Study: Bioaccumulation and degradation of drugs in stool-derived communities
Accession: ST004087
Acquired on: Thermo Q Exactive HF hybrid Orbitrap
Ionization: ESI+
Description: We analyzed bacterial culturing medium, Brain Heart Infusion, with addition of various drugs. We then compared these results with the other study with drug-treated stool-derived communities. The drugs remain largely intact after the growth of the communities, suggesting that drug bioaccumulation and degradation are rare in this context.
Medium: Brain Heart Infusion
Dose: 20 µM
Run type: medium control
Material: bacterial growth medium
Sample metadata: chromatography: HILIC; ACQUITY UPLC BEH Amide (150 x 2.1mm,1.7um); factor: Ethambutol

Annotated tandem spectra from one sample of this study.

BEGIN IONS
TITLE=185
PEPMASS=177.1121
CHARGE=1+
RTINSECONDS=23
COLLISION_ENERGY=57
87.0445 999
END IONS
C8H17O4+; most likely C8H16O4 as [M+H]+. No structure assigned.
Structure candidates for C8H16O4 [M+H]+, most likely first: 2-(2-ethoxyethoxy)ethyl acetate, CCOCCOCCOC(C)=O (0.46) | not listed (0.54)

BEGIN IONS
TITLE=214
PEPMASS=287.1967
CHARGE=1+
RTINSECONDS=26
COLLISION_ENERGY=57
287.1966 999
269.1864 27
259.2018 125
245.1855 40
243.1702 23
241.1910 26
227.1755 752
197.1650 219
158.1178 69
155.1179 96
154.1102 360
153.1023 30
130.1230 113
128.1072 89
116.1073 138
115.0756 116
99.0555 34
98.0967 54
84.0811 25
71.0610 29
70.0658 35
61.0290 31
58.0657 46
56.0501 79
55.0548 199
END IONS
Main product ions: 227.1755 C12H23N2O2+, 197.1650 C11H21N2O+. Tentative composition C14H27N2O4+.

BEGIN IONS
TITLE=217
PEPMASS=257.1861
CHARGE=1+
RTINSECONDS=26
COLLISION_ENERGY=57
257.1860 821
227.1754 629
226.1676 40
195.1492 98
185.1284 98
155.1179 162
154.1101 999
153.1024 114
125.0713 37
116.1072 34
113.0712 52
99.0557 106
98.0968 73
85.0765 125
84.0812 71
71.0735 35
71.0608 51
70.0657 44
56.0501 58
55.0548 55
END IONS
Fragments: 227.1754 C12H23N2O2+, 185.1284 C9H17N2O2+, 155.1179 C8H15N2O+, 153.1024 C8H13N2O+, 99.0557 C4H7N2O+, 85.0765 C4H9N2+. Tentative composition C13H25N2O3+.

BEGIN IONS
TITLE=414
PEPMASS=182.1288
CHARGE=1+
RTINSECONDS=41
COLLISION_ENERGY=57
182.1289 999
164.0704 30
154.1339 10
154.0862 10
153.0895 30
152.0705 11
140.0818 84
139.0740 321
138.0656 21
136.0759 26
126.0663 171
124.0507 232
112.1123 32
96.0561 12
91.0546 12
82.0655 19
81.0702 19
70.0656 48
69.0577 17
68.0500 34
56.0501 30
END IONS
Peaks explained: 126.0663 C5H8N3O+, 124.0507 C5H6N3O+. C9H16N3O+; most likely C9H15N3O as [M+H]+. No structure assigned.

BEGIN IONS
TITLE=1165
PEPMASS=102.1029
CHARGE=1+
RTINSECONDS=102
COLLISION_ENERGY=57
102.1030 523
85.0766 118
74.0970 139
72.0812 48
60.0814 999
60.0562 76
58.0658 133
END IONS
Assigned ions: 85.0766 C4H9N2+, 60.0814 C3H10N+, 58.0658 C3H8N+. C4H12N3+; most likely C4H11N3 as [M+H]+. No structure assigned.
Structure candidates for C4H11N3 [M+H]+, most likely first: 2-propylguanidine, CCCN=C(N)N (0.52) | not listed (0.48)

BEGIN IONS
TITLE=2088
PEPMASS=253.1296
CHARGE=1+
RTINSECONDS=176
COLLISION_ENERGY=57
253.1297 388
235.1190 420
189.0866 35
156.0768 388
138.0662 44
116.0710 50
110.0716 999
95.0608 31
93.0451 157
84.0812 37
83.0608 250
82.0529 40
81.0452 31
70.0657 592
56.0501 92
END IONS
Fragments: 235.1190 C11H15N4O2+, 156.0768 C6H10N3O2+, 110.0716 C5H8N3+, 70.0657 C4H8N+. Ion formula C11H17N4O3+; adduct and structure open.
